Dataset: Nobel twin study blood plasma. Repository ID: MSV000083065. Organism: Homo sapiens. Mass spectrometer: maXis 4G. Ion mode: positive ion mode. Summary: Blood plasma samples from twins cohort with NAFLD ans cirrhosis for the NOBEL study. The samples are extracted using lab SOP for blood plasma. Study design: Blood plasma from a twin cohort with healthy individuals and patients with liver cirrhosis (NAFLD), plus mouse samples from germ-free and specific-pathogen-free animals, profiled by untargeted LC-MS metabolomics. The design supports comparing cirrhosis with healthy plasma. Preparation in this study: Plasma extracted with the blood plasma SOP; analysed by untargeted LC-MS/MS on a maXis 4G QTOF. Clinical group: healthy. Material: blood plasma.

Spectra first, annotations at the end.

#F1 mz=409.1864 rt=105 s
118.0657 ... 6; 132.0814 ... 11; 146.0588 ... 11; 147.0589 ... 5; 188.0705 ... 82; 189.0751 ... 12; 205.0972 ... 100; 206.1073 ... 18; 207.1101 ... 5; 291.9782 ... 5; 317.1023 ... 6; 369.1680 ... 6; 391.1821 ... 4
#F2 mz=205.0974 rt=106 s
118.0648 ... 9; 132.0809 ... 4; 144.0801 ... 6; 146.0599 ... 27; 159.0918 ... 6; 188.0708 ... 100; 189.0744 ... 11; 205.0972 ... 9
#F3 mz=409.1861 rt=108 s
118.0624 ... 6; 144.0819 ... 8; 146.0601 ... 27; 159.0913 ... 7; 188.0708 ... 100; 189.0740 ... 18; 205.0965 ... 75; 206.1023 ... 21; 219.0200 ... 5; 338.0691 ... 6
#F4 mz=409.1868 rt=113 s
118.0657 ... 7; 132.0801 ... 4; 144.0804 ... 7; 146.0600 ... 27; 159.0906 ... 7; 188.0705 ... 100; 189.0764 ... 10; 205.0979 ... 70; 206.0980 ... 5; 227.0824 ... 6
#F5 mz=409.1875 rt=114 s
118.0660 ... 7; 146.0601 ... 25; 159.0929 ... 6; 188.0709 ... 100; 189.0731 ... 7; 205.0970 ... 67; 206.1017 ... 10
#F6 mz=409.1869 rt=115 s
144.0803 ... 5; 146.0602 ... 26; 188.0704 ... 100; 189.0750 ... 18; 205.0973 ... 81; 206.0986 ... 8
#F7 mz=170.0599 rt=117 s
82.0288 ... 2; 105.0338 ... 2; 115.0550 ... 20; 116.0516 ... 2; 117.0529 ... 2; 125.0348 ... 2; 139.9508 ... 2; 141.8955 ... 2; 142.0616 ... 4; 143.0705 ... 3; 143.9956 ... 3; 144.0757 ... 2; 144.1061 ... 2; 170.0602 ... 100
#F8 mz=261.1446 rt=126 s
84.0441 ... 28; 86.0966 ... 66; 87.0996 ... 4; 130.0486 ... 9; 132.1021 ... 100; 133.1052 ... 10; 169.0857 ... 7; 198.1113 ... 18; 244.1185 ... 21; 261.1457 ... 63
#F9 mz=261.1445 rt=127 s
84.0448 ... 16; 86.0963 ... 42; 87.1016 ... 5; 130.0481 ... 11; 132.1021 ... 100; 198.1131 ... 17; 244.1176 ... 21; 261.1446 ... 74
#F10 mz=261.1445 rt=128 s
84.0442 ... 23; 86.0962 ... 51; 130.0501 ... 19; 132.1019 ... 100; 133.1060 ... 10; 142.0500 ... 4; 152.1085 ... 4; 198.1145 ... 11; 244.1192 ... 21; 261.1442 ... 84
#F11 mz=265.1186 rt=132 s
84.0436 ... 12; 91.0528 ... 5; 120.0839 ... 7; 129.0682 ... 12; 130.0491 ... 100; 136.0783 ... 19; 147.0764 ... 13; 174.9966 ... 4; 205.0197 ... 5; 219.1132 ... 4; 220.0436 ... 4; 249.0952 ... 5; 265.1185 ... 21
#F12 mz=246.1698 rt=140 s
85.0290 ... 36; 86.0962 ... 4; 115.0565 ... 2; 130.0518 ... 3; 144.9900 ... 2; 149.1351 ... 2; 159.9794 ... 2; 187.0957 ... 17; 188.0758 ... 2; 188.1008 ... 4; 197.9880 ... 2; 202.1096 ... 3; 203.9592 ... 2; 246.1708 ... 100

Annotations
F1 (409.1864): Composition C22H25N4O4+; not identified further.
Peak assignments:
  118.0657 = C8H8N+
  132.0814 = C9H10N+
  146.0588 = C7H6N4+•
  188.0705 = C11H10NO2+
  205.0972 = C11H13N2O2+
F2 (205.0974): [M+H]+ of Tryptophan (C11H12N2O2); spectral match. NC(Cc1c[nH]c2ccccc12)C(=O)O Could also be O=C(O)CNCc1c[nH]c2ccccc12. (Organoheterocyclic compounds / Indoles and derivatives).
Peak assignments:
  118.0648 = C8H8N+ loss of C3H5NO2
  132.0809 = C9H10N+ loss of C2H3NO2
  144.0801 = C10H10N+ loss of CH3NO2
  146.0599 = C9H8NO+ loss of C2H5NO
  159.0918 = C10H11N2+ loss of CH2O2
  188.0708 = C11H10NO2+ loss of NH3
  205.0972 = C11H13N2O2+ (precursor)
F3 (409.1861): Composition C22H25N4O4+; not identified further. Likely class: Indoles and derivatives.
Peak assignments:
  146.0601 = C9H8NO+
  159.0913 = C10H11N2+
  188.0708 = C11H10NO2+
  205.0965 = C11H13N2O2+
F4 (409.1868): Composition C22H25N4O4+; not identified further. Likely class: Indoles and derivatives.
Peak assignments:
  118.0657 = C8H8N+
  132.0801 = C9H10N+
  144.0804 = C10H10N+
  146.0600 = C9H8NO+
  159.0906 = C10H11N2+
  188.0705 = C11H10NO2+
  205.0979 = C11H13N2O2+
F5 (409.1875): Composition C22H25N4O4+; not identified further. Likely class: Indoles and derivatives.
Peak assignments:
  146.0601 = C9H8NO+
  188.0709 = C11H10NO2+
  205.0970 = C11H13N2O2+
F6 (409.1869): Composition C22H25N4O4+; not identified further. Likely class: Indoles and derivatives.
Peak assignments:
  144.0803 = C10H10N+
  146.0602 = C9H8NO+
  188.0704 = C11H10NO2+
  205.0973 = C11H13N2O2+
F7 (170.0599): Composition C11H8NO+; not identified further.
Peak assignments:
  82.0288 = C4H4NO+ loss of C7H4
  105.0338 = C7H5O+ loss of C4H3N
  115.0550 = C9H7+ loss of C2HNO
  170.0602 = C11H8NO+ (precursor)
F8 (261.1446): Putatively gamma-Glutamylleucine (C11H20N2O5, [M+H]+): CC(C)CC(NC(=O)CCC(N)C(=O)O)C(=O)O Isomers are not excluded. (Carboxylic acids and derivatives).
Peak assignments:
  84.0441 = C4H6NO+
  86.0966 = C5H12N+
  132.1021 = C6H14NO2+
  169.0857 = C9H13O3+ loss of C2H8N2O2
  198.1113 = C10H16NO3+ loss of CH5NO2
  244.1185 = C11H18NO5+ loss of NH3
  261.1457 = C11H21N2O5+ (precursor)
F9 (261.1445): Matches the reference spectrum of gamma-Glutamylleucine. Formula C11H20N2O5, ion [M+H]+, structure C(CC(C)C)(NC(=O)CCC(N)C(=O)O)C(=O)O. Stereochemistry is not determined. Belongs to Organic acids and derivatives / Carboxylic acids and derivatives.
Peak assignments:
  84.0448 = C4H6NO+
  86.0963 = C5H12N+
  132.1021 = C6H14NO2+
  198.1131 = C10H16NO3+ loss of CH5NO2
  244.1176 = C11H18NO5+ loss of NH3
  261.1446 = C11H21N2O5+ (precursor)
F10 (261.1445): C11H20N2O5, seen as [M+H]+. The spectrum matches gamma-Glutamylleucine, CC(C)CC(NC(=O)CCC(N)C(=O)O)C(=O)O (MSI level 2). Stereochemistry is not determined. Belongs to Organic acids and derivatives > Carboxylic acids and derivatives.
Peak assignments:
  84.0442 = C4H6NO+
  86.0962 = C5H12N+
  130.0501 = C5H8NO3+
  132.1019 = C6H14NO2+
  142.0500 = C6H8NO3+
  261.1442 = C11H21N2O5+ (precursor)
F11 (265.1186): [M+H]+ of C13H16N2O4: Phenylacetylglutamine, NC(=O)CCC(NC(=O)Cc1ccccc1)C(=O)O. Likely class: Carboxylic acids and derivatives.
Candidates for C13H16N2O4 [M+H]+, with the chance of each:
  Phenylacetylglutamine, NC(=O)CCC(NC(=O)Cc1ccccc1)C(=O)O: 91%
  not listed: 9%
Peak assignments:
  84.0436 = C4H6NO+
  130.0491 = C5H8NO3+
  147.0764 = C5H11N2O3+
  219.1132 = C12H15N2O2+ loss of CH2O2
  265.1185 = C13H17N2O4+ (precursor)
F12 (246.1698): Composition C12H24NO4+; not identified further.
Peak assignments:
  85.0290 = C4H5O2+
  86.0962 = C5H12N+
  187.0957 = C9H15O4+ loss of C3H9N
  246.1708 = C12H24NO4+ (precursor)
